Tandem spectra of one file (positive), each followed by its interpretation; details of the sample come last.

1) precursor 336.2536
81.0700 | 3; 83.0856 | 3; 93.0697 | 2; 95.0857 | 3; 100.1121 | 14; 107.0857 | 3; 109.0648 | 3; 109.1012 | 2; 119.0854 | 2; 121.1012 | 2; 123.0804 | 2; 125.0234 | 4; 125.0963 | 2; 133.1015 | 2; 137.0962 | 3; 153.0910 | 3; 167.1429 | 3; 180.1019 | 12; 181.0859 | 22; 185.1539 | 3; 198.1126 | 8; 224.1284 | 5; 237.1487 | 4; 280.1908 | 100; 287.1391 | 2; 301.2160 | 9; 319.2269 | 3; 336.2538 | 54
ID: The ion is C20H34NO3+. Retention time: 10.2 min.
Annotated peaks: 336.2538 = C20H34NO3+ precursor; 301.2160 = C20H29O2+ loss of H2O + NH3; 280.1908 = C16H26NO3+ loss of C4H8; 224.1284 = C12H18NO3+ loss of C8H16; 198.1126 = C10H16NO3+ loss of C10H18; 181.0859 = C10H13O3+ loss of C10H21N; 180.1019 = C10H14NO2+ loss of C10H20O; 100.1121 = C6H14N+

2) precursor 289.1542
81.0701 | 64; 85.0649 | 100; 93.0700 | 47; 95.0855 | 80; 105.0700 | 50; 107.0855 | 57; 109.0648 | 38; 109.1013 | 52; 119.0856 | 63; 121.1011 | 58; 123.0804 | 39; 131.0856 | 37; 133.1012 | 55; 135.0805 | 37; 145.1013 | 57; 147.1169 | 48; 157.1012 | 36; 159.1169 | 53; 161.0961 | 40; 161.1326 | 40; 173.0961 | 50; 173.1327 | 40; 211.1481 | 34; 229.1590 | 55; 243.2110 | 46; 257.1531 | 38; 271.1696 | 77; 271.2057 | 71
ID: Ion C12H27NaO4P+, likely [M+Na]+ of C12H27O4P; structure open. This ion alone may not settle the call. Retention time: 10.2 min.
Annotated peaks: 147.1169 = C11H15+ loss of CH12NaO4P; 145.1013 = C11H13+ loss of CH14NaO4P; 131.0856 = C10H11+ loss of C2H16NaO4P; 119.0856 = C9H11+ loss of C3H16NaO4P; 109.1013 = C8H13+ loss of C4H14NaO4P; 109.0648 = C7H9O+ loss of C5H18NaO3P; 107.0855 = C8H11+ loss of C4H16NaO4P; 105.0700 = C8H9+ loss of C4H18NaO4P; 95.0855 = C7H11+ loss of C5H16NaO4P; 93.0700 = C7H9+ loss of C5H18NaO4P; 85.0649 = C5H9O+; 81.0701 = C6H9+

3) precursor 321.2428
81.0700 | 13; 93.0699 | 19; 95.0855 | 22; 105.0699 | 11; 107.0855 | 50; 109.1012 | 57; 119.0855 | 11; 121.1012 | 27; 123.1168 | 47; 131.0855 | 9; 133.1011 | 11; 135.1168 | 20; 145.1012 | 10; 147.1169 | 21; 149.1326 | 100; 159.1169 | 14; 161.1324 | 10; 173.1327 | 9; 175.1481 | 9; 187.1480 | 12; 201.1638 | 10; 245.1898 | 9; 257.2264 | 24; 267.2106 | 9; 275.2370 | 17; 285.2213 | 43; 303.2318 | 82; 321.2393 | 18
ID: Ion C20H33O3+, likely [M+H]+ of C20H32O3; structure open. Retention time: 10.2 min.
Annotated peaks: 321.2393 = C20H33O3+ precursor; 303.2318 = C20H31O2+ loss of H2O; 285.2213 = C20H29O+ loss of 2 H2O; 275.2370 = C19H31O+ loss of CH2O2; 267.2106 = C20H27+ loss of 3 H2O; 257.2264 = C19H29+ loss of CH2O2 + H2O; 245.1898 = C17H25O+ loss of C3H8O2; 201.1638 = C15H21+ loss of C5H12O3; 187.1480 = C14H19+ loss of C6H14O3; 175.1481 = C13H19+ loss of C7H14O3; 173.1327 = C13H17+ loss of C7H16O3; 161.1324 = C12H17+ loss of C8H16O3; 159.1169 = C12H15+ loss of C8H18O3; 149.1326 = C11H17+ loss of C9H16O3; 147.1169 = C11H15+ loss of C9H18O3; 145.1012 = C11H13+ loss of C9H20O3; 135.1168 = C10H15+ loss of C10H18O3; 131.0855 = C10H11+ loss of C10H22O3; 123.1168 = C9H15+ loss of C11H18O3; 119.0855 = C9H11+; 109.1012 = C8H13+; 107.0855 = C8H11+; 105.0699 = C8H9+; 95.0855 = C7H11+; 93.0699 = C7H9+; 81.0700 = C6H9+

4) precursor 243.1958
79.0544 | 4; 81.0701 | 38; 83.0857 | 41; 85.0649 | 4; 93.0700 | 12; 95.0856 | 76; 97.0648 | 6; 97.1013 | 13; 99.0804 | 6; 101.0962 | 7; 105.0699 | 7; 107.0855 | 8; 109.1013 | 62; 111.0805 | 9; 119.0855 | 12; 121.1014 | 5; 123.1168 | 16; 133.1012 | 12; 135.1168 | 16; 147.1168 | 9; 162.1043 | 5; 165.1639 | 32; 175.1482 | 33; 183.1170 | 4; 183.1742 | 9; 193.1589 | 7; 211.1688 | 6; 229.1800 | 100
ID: Ion C14H27O3+, likely [M+H]+ of C14H26O3; structure open. Retention time: 10.3 min.
Possible structures for C14H26O3 [M+H]+ (probability): methyl 11-oxotridecanoate, CCC(=O)CCCCCCCCCC(=O)OC, p=0.14; not listed, p=0.86
Annotated peaks: 229.1800 = C13H25O3+ loss of CH2; 211.1688 = C13H23O2+ loss of CH4O; 193.1589 = C13H21O+ loss of CH6O2; 183.1742 = C12H23O+ loss of C2H4O2; 175.1482 = C13H19+ loss of CH8O3; 165.1639 = C12H21+ loss of C2H6O3; 147.1168 = C11H15+ loss of C3H12O3; 123.1168 = C9H15+ loss of C5H12O3; 119.0855 = C9H11+ loss of C5H16O3; 111.0805 = C7H11O+ loss of C7H16O2; 109.1013 = C8H13+ loss of C6H14O3; 107.0855 = C8H11+ loss of C6H16O3; 105.0699 = C8H9+ loss of C6H18O3; 101.0962 = C6H13O+ loss of C8H14O2; 99.0804 = C6H11O+ loss of C8H16O2; 97.1013 = C7H13+ loss of C7H14O3; 97.0648 = C6H9O+ loss of C8H18O2; 95.0856 = C7H11+ loss of C7H16O3; 93.0700 = C7H9+ loss of C7H18O3; 85.0649 = C5H9O+ loss of C9H18O2; 83.0857 = C6H11+ loss of C8H16O3; 81.0701 = C6H9+ loss of C8H18O3

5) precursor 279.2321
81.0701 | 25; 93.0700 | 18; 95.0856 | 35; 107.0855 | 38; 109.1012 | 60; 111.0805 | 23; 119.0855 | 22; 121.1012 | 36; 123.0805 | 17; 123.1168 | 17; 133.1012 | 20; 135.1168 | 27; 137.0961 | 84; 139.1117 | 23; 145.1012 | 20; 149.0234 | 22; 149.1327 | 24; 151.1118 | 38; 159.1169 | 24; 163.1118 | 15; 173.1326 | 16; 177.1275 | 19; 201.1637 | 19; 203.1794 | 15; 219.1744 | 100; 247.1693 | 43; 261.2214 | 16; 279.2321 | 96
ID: The ion is C18H31O2+. Retention time: 10.3 min.
Annotated peaks: 279.2321 = C18H31O2+ precursor; 261.2214 = C18H29O+ loss of H2O; 219.1744 = C15H23O+ loss of C3H8O; 203.1794 = C15H23+ loss of C3H8O2; 201.1637 = C15H21+ loss of C3H10O2; 177.1275 = C12H17O+ loss of C6H14O; 163.1118 = C11H15O+ loss of C7H16O; 151.1118 = C10H15O+ loss of C8H16O; 149.1327 = C11H17+ loss of C7H14O2; 145.1012 = C11H13+ loss of C7H18O2; 139.1117 = C9H15O+ loss of C9H16O; 137.0961 = C9H13O+ loss of C9H18O; 135.1168 = C10H15+ loss of C8H16O2; 123.1168 = C9H15+ loss of C9H16O2; 119.0855 = C9H11+ loss of C9H20O2; 111.0805 = C7H11O+ loss of C11H20O; 109.1012 = C8H13+ loss of C10H18O2; 107.0855 = C8H11+ loss of C10H20O2; 95.0856 = C7H11+ loss of C11H20O2; 93.0700 = C7H9+ loss of C11H22O2; 81.0701 = C6H9+ loss of C12H22O2

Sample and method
Source given for the study: environmental samples
MS platform: Q Exactive
Preparation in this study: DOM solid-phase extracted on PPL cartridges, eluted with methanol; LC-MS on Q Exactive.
This injection: material: seawater dissolved organic matter (PPL extract); extract: PPL solid-phase extraction, methanol; setting: water depth 2 m
Data set: DOM - Patagonia Fjord
MassIVE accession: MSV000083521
